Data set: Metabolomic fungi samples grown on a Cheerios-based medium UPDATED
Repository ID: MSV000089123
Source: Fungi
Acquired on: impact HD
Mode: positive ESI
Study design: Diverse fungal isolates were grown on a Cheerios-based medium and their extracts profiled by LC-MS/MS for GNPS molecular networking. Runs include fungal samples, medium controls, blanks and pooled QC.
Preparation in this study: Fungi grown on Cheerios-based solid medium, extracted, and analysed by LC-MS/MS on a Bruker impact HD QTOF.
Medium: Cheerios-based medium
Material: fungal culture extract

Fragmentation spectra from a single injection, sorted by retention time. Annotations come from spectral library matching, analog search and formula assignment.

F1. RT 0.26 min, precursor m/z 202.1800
79.0530[0.035], 81.0700[0.077] (C6H9+), 84.0801[0.219] (C5H10N+ tetrahydropyridinium (piperidine type)), 85.0651[0.113] (C5H9O+), 102.0910[1.000] (C5H12NO+), 103.0941[0.054], 109.0661[0.041], 123.1176[0.082], 124.0369[0.105], 202.1812[0.266] (C11H24NO2+ precursor)
Annotation: Putatively 4-Hydroxy-1-(2-hydroxyethyl)-2,2,6,6-tetramethylpiperidine (C11H23NO2, [M+H]+): CC1(C)CC(O)CC(C)(C)N1CCO

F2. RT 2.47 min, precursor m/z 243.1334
84.0445[1.000] (C4H6NO+), 86.0960[0.622] (C5H12N+), 109.0652[0.138] (C7H9O+), 109.1010[0.128] (C8H13+), 117.0756[0.117], 123.0776[0.111], 123.1193[0.106], 132.1020[0.245] (C6H14NO2+), 145.0514[0.110] (C9H7NO+•), 197.1322[0.117]
Annotation: Ion formula C11H19N2O4+; adduct and structure open. Likely class: Carboxylic acids and derivatives. Estimated probability 1.00.
Ranked candidates for C11H18N2O4 [M+H]+: Pyroglutamylleucine, CC(C)CC(NC(=O)C1CCC(=O)N1)C(=O)O (0.22) | PyroglutamylIsoleucine, CCC(C)C(NC(=O)C1CCC(=O)N1)C(=O)O (0.07) | other (0.71)

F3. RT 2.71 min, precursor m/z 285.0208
65.0405[0.036], 92.0493[0.769] (C6H6N+ from *c1ccc(N)cc1), 93.0528[0.084], 108.0445[1.000] (C6H6NO+), 109.0470[0.056], 110.0604[0.091] (C6H8NO+), 130.0158[0.069] (C4H5ClN3+ from *Nc1ccc(Cl)nn1), 132.0140[0.031], 156.0109[0.943] (C6H6NO2S+ from *S(=O)(=O)c1ccc(N)cc1), 158.0077[0.050]
Annotation: Level 2: Sulfachloropyridazine | C10H9ClN4O2S | [M+H]+ | Nc1ccc(S(=O)(=O)Nc2ccc(Cl)nn2)cc1. Belongs to Benzenoids > Benzene and substituted derivatives.

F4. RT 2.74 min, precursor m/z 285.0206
80.0497[0.052] (C5H6N+), 92.0494[0.755] (C6H6N+ from *c1ccc(N)cc1), 107.0875[0.035], 108.0436[1.000] (C6H6NO+), 109.0493[0.056], 110.0586[0.067], 123.1154[0.034], 130.0147[0.143], 156.0107[0.768] (C6H6NO2S+ from *S(=O)(=O)c1ccc(N)cc1), 157.0136[0.070]
Annotation: Sulfachloropyridazine, C10H9ClN4O2S, [M+H]+, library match (level 2). SMILES Nc1ccc(S(=O)(=O)Nc2ccc(Cl)nn2)cc1

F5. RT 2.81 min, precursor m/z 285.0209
92.0494[0.631] (C6H6N+ from *c1ccc(N)cc1), 93.0531[0.033], 108.0440[1.000] (C6H6NO+), 109.0468[0.058], 110.0592[0.070] (C6H8NO+), 120.0556[0.039] (C6H6N3+), 130.0166[0.095] (C4H5ClN3+ from *Nc1ccc(Cl)nn1), 132.0132[0.032], 156.0110[0.895] (C6H6NO2S+ from *S(=O)(=O)c1ccc(N)cc1), 157.0139[0.037]
Annotation: Level 2: Sulfachloropyridazine | C10H9ClN4O2S | [M+H]+ | Nc1ccc(S(=O)(=O)Nc2ccc(Cl)nn2)cc1. Compound class: Benzenoids / Benzene and substituted derivatives.

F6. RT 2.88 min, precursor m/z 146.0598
65.0389[0.045] (C5H5+), 90.0451[0.062], 91.0544[1.000] (C7H7+), 92.0563[0.078], 115.0530[0.035], 117.0570[0.698] (C8H7N+•), 118.0644[0.787] (C8H8N+), 119.0688[0.062]
Annotation: Ion formula C9H8NO+; adduct and structure open. Estimated probability 1.00.

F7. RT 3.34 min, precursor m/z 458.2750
101.0234[0.062] (C4H5O3+), 102.0909[0.046] (C5H12NO+), 123.1166[0.152] (C9H15+), 129.0539[0.091] (C6H9O3+), 173.0798[0.213] (C8H13O4+), 190.1070[0.037], 230.1383[1.000] (C11H20NO4+), 231.1420[0.145], 256.1537[0.062] (C13H22NO4+), 458.2745[0.131] (C23H40NO8+ precursor)
Annotation: C23H40NO8+; most likely C23H39NO8 as [M+H]+. No structure assigned. Likely class: Carboxylic acids and derivatives. Estimated probability 0.93.
Ranked candidates for C23H39NO8 [M+H]+: CCOC(=O)CCC(=O)OCCN1C(C)(C)CC(OC(=O)CCC(=O)OCC)CC1(C)C (in silico) (0.22) | other (0.78)

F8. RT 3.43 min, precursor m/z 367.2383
207.1036[0.057] (C15H13N+•), 236.1431[0.048] (C17H18N+), 238.1460[0.102] (C16H18N2+•), 239.1511[0.039], 261.1509[0.051] (C19H19N+•), 264.1744[0.088] (C19H22N+), 276.1742[0.137] (C20H22N+), 292.1930[0.058] (C20H24N2+•), 307.2165[0.103] (C21H27N2+ from *C1C(C)CN(C)C2Cc3c(C(C)(C)C=C)[nH]c4cccc(c34)C12), 367.2383[1.000] (C23H31N2O2+ precursor)
Annotation: Neutral formula C23H30N2O2 ([M+H]+); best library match Fumigaclavine C, SMILES C=CC(C)(C)c1[nH]c2cccc3c2c1CC1C3C(OC(C)=O)C(C)CN1C.

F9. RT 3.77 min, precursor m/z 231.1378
128.0615[0.348] (C10H8+•), 143.0852[0.385] (C11H11+), 155.0848[0.272] (C12H11+), 165.0695[0.225] (C13H9+), 169.0643[0.411] (C12H9O+), 171.0804[0.489] (C12H11O+), 183.0804[1.000] (C13H11O+), 184.0861[0.535], 198.1040[0.582] (C14H14O+•), 213.1276[0.274] (C15H17O+)
Annotation: Ion formula C15H19O2+; adduct and structure open. Estimated probability 1.00.

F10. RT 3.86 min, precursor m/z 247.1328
131.0849[0.124] (C10H11+), 143.0853[0.076] (C11H11+), 145.0641[1.000] (C10H9O+), 145.0997[0.076], 146.0674[0.101], 173.0593[0.202] (C11H9O2+), 173.1322[0.197] (C13H17+), 201.1284[0.660], 202.1306[0.086], 229.1216[0.122] (C15H17O2+)
Annotation: C15H19O3+; most likely C15H18O3 as [M+H]+. No structure assigned. Estimated probability 0.96.
Ranked candidates for C15H18O3 [M+H]+: Divaricatine A, Cc1c2c(cc3c1C(=O)C(O)OC3)CC(C)(C)C2 (0.15) | Asperorlactone, Cc1c2c(cc3c1C(O)COC3=O)CC(C)(C)C2 (0.05) | other (0.80)

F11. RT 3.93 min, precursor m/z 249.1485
91.0542[0.114] (C7H7+), 105.0695[0.119] (C8H9+), 119.0852[0.188] (C9H11+), 131.0845[0.148] (C10H11+), 145.0645[1.000] (C10H9O+), 147.0803[0.146] (C10H11O+), 159.0798[0.148] (C11H11O+), 175.0752[0.170] (C11H11O2+), 229.1225[0.166], 231.1381[0.111] (C15H19O2+)
Annotation: C15H21O3+; most likely C15H20O3 as [M+H]+. No structure assigned. Estimated probability 0.82.

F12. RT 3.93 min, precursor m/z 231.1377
119.0850[0.188] (C9H11+), 123.0805[0.192], 129.0690[0.238] (C10H9+), 131.0851[0.312] (C10H11+), 133.0648[0.201] (C9H9O+), 143.0828[0.176], 145.1001[0.147] (C11H13+), 149.0587[0.187] (C9H9O2+), 159.0798[1.000] (C11H11O+), 231.1381[0.332] (C15H19O2+ precursor)
Annotation: Ion formula C15H19O2+; adduct and structure open. Estimated probability 1.00.
Ranked candidates for C15H18O2 [M+H]+: Curzerenone, C=CC1(C)Cc2occ(C)c2C(=O)C1C(=C)C (0.15) | other (0.85)

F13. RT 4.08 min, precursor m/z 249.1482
93.0695[0.164] (C7H9+), 105.0697[0.255] (C8H9+), 121.0642[0.509] (C8H9O+), 133.0644[0.468] (C9H9O+), 147.0802[0.191] (C10H11O+), 149.0594[0.412] (C9H9O2+), 161.0593[0.447] (C10H9O2+), 175.0752[0.217] (C11H11O2+), 231.1378[1.000] (C15H19O2+), 232.1413[0.159]
Annotation: Ion formula C15H21O3+; adduct and structure open. Estimated probability 1.00.

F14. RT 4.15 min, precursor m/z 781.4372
129.0547[0.224] (C6H9O3+), 187.0596[0.212] (C8H11O5+), 205.0701[0.397] (C8H13O6+), 253.1948[1.000] (C19H25+), 254.1983[0.198], 271.2054[0.177] (C19H27O+), 621.3271[0.214] (C33H49O11+), 763.4293[0.337], 764.4274[0.187], 781.4342[0.191] (C41H65O14+ precursor)
Annotation: C41H65O14+; most likely C41H64O14 as [M+H]+. No structure assigned. Likely class: Steroids and steroid derivatives. Estimated probability 0.95.

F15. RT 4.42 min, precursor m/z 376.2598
208.1439[0.039] (C11H18N3O+), 209.1282[0.152] (C11H17N2O2+), 218.1292[0.065], 275.1761[0.091], 292.2020[0.250] (C16H26N3O2+), 293.1884[0.142], 302.1866[0.291] (C19H26O3+•), 303.1897[0.054], 358.2500[0.035], 376.2598[1.000] (C21H34N3O3+ precursor)
Annotation: Ion formula C21H34N3O3+; adduct and structure open. Likely class: Benzene and substituted derivatives. Estimated probability 0.94.

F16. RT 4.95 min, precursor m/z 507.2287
105.0330[0.320] (C7H5O+ benzoyl), 117.0694[0.151] (C9H9+), 122.0597[0.055] (C7H8NO+ from *NC(=O)c1ccccc1), 134.0966[0.040] (C9H12N+), 224.1075[0.128], 225.1083[0.032], 238.1223[1.000] (C16H16NO+ from *CC(Cc1ccccc1)NC(=O)c1ccccc1), 239.1254[0.204], 256.1337[0.108], 377.3220[0.035]
Annotation: [M+H]+, C32H30N2O4, c1ccc(CC(COC(=O)C(Cc2ccccc2)NC(=O)c2ccccc2)NC(=O)c2ccccc2)cc1, Asperphenamate [level 2]. (Organic acids and derivatives / Carboxylic acids and derivatives)

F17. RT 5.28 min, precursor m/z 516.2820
84.0806[0.330] (C5H10N+), 120.0816[0.045], 155.1178[0.246] (C8H15N2O+), 183.1117[0.133] (C9H15N2O2+), 223.1077[0.182] (C11H15N2O3+), 231.1491[0.621] (C14H19N2O+), 232.1525[0.091], 259.1447[0.268], 334.1767[1.000] (C19H26O5+•), 335.1795[0.248]
Annotation: C26H38N5O6+; most likely C26H37N5O6 as [M+H]+. No structure assigned. Estimated probability 0.90.

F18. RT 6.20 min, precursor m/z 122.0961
77.0373[0.033], 79.0542[0.132] (C6H7+), 92.0493[0.039] (C6H6N+), 105.0453[0.042], 106.0646[0.301] (C7H8N+), 107.0724[0.122] (C7H9N+•), 108.0726[0.056], 120.0805[0.084], 122.0959[1.000] (C8H12N+ precursor)
Annotation: Ion formula C8H12N+; adduct and structure open. Estimated probability 0.92.

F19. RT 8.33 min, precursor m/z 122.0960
77.0387[0.046] (C6H5+), 79.0545[0.145] (C6H7+), 80.0581[0.023], 81.0697[0.065] (C6H9+), 95.0501[0.028], 105.0447[0.120], 106.0642[0.186] (C7H8N+), 107.0723[0.218] (C7H9N+•), 120.0797[0.129], 122.0959[1.000] (C8H12N+ precursor)
Annotation: Ion formula C8H12N+; adduct and structure open. Estimated probability 0.92.

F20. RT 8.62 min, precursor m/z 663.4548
383.1418[0.064], 439.2047[0.274], 440.2062[0.082], 495.2658[1.000] (C30H40O4P+), 496.2690[0.351], 551.3287[0.669] (C34H48O4P+), 552.3314[0.245], 607.3920[0.373], 608.3954[0.159], 663.4564[0.146] (C42H64O4P+ precursor)
Annotation: Level 2: Tris(2,4-di-tert-butylphenyl)phosphate | C42H63O4P | [M+H]+ | CC(C)(C)c1ccc(OP(=O)(Oc2ccc(C(C)(C)C)cc2C(C)(C)C)Oc2ccc(C(C)(C)C)cc2C(C)(C)C)c(C(C)(C)C)c1. (Organic acids and derivatives / Organic phosphoric acids and derivatives)
